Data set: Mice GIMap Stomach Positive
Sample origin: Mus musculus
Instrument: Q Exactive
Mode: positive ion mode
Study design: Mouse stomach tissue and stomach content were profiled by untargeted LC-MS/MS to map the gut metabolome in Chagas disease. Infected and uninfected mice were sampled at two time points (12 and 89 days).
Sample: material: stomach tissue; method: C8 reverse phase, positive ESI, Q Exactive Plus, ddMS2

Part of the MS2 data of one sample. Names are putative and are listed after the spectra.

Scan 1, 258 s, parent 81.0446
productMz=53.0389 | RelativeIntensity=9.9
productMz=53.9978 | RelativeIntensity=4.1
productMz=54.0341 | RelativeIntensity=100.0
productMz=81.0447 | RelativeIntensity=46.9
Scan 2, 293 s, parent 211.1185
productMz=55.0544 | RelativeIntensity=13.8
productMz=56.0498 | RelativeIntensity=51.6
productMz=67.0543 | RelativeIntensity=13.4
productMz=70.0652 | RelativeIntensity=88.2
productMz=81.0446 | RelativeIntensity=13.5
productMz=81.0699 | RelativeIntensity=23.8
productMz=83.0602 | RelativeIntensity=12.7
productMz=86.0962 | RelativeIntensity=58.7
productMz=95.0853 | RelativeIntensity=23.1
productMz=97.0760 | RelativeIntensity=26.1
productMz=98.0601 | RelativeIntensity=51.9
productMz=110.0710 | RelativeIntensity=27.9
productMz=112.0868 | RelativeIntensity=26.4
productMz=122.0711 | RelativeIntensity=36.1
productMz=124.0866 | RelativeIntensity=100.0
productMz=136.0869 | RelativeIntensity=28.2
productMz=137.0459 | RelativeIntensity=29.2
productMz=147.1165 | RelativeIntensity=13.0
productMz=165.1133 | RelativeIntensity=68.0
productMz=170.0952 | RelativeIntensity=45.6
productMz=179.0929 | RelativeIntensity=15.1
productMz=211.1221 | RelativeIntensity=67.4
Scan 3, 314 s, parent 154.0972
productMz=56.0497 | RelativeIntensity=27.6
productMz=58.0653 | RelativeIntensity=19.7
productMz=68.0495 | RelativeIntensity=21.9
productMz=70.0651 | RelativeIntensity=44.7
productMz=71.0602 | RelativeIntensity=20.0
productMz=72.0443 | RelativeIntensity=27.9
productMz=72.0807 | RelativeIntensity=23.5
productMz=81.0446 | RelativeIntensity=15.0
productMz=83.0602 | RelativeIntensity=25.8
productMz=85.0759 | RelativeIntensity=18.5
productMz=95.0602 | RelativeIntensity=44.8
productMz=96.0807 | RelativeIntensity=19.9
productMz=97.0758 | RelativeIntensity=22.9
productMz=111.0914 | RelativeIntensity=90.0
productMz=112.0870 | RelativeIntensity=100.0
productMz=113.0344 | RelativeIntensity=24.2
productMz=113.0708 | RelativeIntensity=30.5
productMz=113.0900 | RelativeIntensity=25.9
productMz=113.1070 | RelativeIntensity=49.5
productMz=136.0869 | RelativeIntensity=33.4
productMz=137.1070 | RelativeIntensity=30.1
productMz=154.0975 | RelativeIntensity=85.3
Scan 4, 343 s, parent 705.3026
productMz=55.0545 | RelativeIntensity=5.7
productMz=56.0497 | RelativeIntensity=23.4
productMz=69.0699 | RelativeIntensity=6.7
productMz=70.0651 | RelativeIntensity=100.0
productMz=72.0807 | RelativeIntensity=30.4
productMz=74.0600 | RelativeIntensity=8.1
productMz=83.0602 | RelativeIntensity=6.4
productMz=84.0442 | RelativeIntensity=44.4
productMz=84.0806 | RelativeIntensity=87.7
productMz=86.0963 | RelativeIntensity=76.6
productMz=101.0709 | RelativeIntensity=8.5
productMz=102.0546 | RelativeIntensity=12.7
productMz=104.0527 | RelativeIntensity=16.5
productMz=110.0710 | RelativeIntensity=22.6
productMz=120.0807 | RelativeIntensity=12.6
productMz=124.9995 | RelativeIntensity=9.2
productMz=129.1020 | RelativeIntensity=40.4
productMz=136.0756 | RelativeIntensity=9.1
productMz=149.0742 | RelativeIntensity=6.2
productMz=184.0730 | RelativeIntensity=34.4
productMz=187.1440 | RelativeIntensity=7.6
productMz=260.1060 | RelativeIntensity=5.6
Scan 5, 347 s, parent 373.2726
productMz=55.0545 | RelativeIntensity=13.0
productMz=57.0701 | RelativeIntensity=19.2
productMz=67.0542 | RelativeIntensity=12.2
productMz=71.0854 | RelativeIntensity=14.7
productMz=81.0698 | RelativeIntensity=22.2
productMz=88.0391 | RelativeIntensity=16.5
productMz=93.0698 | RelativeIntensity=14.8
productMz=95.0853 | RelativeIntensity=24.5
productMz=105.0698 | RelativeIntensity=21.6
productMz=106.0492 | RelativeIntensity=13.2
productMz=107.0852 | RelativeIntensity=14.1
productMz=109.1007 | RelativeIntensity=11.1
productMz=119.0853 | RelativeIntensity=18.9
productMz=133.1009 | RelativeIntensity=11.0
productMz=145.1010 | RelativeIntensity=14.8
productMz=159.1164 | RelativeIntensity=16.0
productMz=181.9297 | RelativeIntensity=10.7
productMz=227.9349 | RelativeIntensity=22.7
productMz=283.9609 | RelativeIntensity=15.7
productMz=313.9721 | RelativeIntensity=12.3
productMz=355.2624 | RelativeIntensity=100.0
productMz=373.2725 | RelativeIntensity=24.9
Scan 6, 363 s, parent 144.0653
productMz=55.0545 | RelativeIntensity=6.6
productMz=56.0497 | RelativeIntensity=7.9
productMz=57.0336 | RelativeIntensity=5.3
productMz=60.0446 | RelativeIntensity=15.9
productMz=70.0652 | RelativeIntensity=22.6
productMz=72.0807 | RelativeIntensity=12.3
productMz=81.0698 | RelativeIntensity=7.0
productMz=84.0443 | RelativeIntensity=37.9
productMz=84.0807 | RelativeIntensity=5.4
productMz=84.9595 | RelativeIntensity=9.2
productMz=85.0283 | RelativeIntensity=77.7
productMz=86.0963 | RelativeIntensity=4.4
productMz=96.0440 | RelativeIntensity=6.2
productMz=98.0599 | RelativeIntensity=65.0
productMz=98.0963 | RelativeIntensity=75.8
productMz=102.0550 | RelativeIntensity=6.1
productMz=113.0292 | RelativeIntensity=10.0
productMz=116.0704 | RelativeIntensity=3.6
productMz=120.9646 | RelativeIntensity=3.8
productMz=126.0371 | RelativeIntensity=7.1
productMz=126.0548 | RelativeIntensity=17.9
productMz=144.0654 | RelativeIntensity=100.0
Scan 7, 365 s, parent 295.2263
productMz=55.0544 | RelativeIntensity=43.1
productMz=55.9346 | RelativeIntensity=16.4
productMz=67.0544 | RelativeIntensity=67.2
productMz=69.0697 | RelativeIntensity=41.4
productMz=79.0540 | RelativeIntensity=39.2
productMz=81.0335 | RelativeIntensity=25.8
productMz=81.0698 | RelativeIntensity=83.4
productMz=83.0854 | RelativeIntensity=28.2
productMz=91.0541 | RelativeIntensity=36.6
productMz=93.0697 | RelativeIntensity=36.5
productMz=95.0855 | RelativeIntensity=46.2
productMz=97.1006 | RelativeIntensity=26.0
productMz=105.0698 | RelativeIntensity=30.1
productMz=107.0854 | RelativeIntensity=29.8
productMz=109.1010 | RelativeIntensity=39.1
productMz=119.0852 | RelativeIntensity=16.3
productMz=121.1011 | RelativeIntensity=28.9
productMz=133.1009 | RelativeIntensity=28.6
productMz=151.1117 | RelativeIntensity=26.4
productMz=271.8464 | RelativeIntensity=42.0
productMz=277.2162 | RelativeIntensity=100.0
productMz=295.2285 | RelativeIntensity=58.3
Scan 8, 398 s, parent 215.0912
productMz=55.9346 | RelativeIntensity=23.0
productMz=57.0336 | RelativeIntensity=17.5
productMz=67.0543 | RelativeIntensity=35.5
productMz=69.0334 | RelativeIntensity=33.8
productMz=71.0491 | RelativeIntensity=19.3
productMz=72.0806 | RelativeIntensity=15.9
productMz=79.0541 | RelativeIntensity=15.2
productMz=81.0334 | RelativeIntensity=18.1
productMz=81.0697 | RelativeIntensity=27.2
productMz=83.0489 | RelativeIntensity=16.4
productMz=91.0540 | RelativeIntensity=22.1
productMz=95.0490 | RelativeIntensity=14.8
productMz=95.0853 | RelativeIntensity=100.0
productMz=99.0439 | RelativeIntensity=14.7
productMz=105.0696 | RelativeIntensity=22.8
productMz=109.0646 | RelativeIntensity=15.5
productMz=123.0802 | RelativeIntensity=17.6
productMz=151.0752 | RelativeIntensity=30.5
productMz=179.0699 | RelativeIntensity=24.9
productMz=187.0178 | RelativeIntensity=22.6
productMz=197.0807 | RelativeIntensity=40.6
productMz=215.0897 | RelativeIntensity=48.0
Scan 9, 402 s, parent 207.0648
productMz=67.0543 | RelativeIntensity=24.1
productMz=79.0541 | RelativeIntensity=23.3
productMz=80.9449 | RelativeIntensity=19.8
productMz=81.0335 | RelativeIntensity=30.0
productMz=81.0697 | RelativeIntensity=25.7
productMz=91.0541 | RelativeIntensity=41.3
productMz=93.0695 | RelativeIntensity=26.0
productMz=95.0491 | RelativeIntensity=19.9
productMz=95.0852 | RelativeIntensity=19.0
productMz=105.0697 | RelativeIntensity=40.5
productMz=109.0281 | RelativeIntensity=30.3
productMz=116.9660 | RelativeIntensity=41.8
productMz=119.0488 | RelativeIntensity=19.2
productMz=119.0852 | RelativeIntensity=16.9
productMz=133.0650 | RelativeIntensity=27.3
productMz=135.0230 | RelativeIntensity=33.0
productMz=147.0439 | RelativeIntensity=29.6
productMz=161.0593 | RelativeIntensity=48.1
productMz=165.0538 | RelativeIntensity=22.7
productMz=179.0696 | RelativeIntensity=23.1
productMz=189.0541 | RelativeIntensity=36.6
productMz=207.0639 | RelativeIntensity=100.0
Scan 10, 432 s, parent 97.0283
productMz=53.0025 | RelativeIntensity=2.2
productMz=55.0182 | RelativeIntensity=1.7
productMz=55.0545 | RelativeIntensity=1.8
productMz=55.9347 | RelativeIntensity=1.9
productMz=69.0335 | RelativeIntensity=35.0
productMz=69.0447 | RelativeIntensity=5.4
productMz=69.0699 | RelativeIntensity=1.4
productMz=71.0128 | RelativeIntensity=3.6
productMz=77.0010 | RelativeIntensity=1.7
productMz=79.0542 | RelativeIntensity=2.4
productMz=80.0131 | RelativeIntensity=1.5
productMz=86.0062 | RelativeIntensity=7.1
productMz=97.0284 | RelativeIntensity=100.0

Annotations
1 (81.0446): C4H5N2+; most likely C4H4N2 as [M+H]+. No structure assigned. Confidence 0.91.
Chance of each structure: Pyrimidine, c1cncnc1 as [M+H]+, p=18%; 1H-imidazol-5-ylmethanol, OCc1cnc[nH]1 as [M+H-H2O]+, p=7%; Pyrazine, c1cnccn1 as [M+H]+, p=3%; not listed, p=72%
Assigned peaks: 54.0341 C3H4N+; 81.0447 precursor
2 (211.1185): Ion formula probably C9H15N4O2+. Confidence 0.51.
Assigned peaks: 55.0544 C4H7+; 56.0498 C3H6N+; 67.0543 C5H7+; 70.0652 C4H8N+; 81.0446 C4H5N2+; 81.0699 C6H9+; 83.0602 C4H7N2+; 86.0962 C5H12N+; 95.0853 C7H11+; 97.0760 C5H9N2+; 98.0601 C5H8NO+; 110.0710 C5H8N3+; 112.0868 C5H10N3+; 122.0711 C6H8N3+; 124.0866 C6H10N3+; 136.0869 C7H10N3+; 137.0459 C5H5N4O+; 165.1133 C8H13N4+; 179.0929 C8H11N4O+
3 (154.0972): Composition C7H12N3O+; not identified further. Confidence 1.00.
Assigned peaks: 56.0497 C3H6N+; 58.0653 C3H8N+; 68.0495 C4H6N+; 70.0651 C4H8N+; 71.0602 C3H7N2+; 72.0443 C3H6NO+; 72.0807 C4H10N+; 81.0446 C4H5N2+; 83.0602 C4H7N2+; 85.0759 C4H9N2+; 95.0602 C5H7N2+; 96.0807 C6H10N+; 97.0758 C5H9N2+; 111.0914 C6H11N2+; 112.0870 C5H10N3+; 113.0708 C5H9N2O+; 136.0869 C7H10N3+; 154.0975 precursor
4 (705.3026): Formula only (level 4): C37H42F2N6O4S, [M+H]+.
Assigned peaks: 55.0545 C4H7+; 56.0497 C3H6N+; 69.0699 C5H9+; 70.0651 C4H8N+; 72.0807 C4H10N+; 74.0600 C3H8NO+; 83.0602 C4H7N2+; 84.0442 C4H6NO+; 84.0806 C5H10N+; 86.0963 C5H12N+; 101.0709 C4H9N2O+; 102.0546 C4H8NO2+; 104.0527 C4H10NS+; 110.0710 C5H8N3+; 120.0807 C8H10N+; 129.1020 C6H13N2O+; 136.0756 C8H10NO+; 149.0742 C5H13N2OS+; 184.0730 C4H11FN3O4+; 187.1440 C9H19N2O2+
5 (373.2726): Composition C24H37O3+; not identified further. Class: Steroids and steroid derivatives.
Assigned peaks: 55.0545 C4H7+; 57.0701 C4H9+; 67.0542 C5H7+; 71.0854 C5H11+; 81.0698 C6H9+; 93.0698 C7H9+; 95.0853 C7H11+; 105.0698 C8H9+; 107.0852 C8H11+; 109.1007 C8H13+; 119.0853 C9H11+; 133.1009 C10H13+; 145.1010 C11H13+; 159.1164 C12H15+; 355.2624 C24H35O2+; 373.2725 precursor
6 (144.0653): Composition C6H10NO3+; not identified further.
Assigned peaks: 55.0545 C4H7+; 56.0497 C3H6N+; 57.0336 C3H5O+; 60.0446 C2H6NO+; 70.0652 C4H8N+; 72.0807 C4H10N+; 84.0443 C4H6NO+; 85.0283 C4H5O2+; 96.0440 C5H6NO+; 98.0599 C5H8NO+; 102.0550 C4H8NO2+; 116.0704 C5H10NO2+; 126.0548 C6H8NO2+; 144.0654 precursor
7 (295.2263): [M+H]+ of C18H30O3. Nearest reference: FA 18:3;O; the fit is partial. Belongs to fatty acid.
Assigned peaks: 55.0544 C4H7+; 67.0544 C5H7+; 69.0697 C5H9+; 79.0540 C6H7+; 81.0335 C5H5O+; 81.0698 C6H9+; 83.0854 C6H11+; 91.0541 C7H7+; 93.0697 C7H9+; 95.0855 C7H11+; 97.1006 C7H13+; 105.0698 C8H9+; 107.0854 C8H11+; 109.1010 C8H13+; 119.0852 C9H11+; 121.1011 C9H13+; 133.1009 C10H13+; 151.1117 C10H15O+; 277.2162 C18H29O2+; 295.2285 precursor
8 (215.0912): Formula C10H14O5 ([M+H]+), rings plus double bonds: 4. No structure assigned.
Assigned peaks: 57.0336 C3H5O+; 67.0543 C5H7+; 69.0334 C4H5O+; 71.0491 C4H7O+; 79.0541 C6H7+; 81.0334 C5H5O+; 81.0697 C6H9+; 83.0489 C5H7O+; 91.0540 C7H7+; 95.0490 C6H7O+; 95.0853 C7H11+; 99.0439 C5H7O2+; 105.0696 C8H9+; 109.0646 C7H9O+; 123.0802 C8H11O+; 151.0752 C9H11O2+; 179.0699 C10H11O3+; 197.0807 C10H13O4+; 215.0897 precursor
9 (207.0648): Composition C11H11O4+; not identified further.
Assigned peaks: 67.0543 C5H7+; 79.0541 C6H7+; 81.0335 C5H5O+; 91.0541 C7H7+; 93.0695 C7H9+; 95.0491 C6H7O+; 105.0697 C8H9+; 109.0281 C6H5O2+; 119.0488 C8H7O+; 119.0852 C9H11+; 133.0650 C9H9O+; 147.0439 C9H7O2+; 161.0593 C10H9O2+; 165.0538 C9H9O3+; 179.0696 C10H11O3+; 189.0541 C11H9O3+; 207.0639 precursor
10 (97.0283): Composition C5H5O2+; not identified further. Possibly formed in the source. Confidence 1.00.
Assigned peaks: 53.0025 C3HO+; 55.0182 C3H3O+; 69.0335 C4H5O+; 71.0128 C3H3O2+; 97.0284 precursor
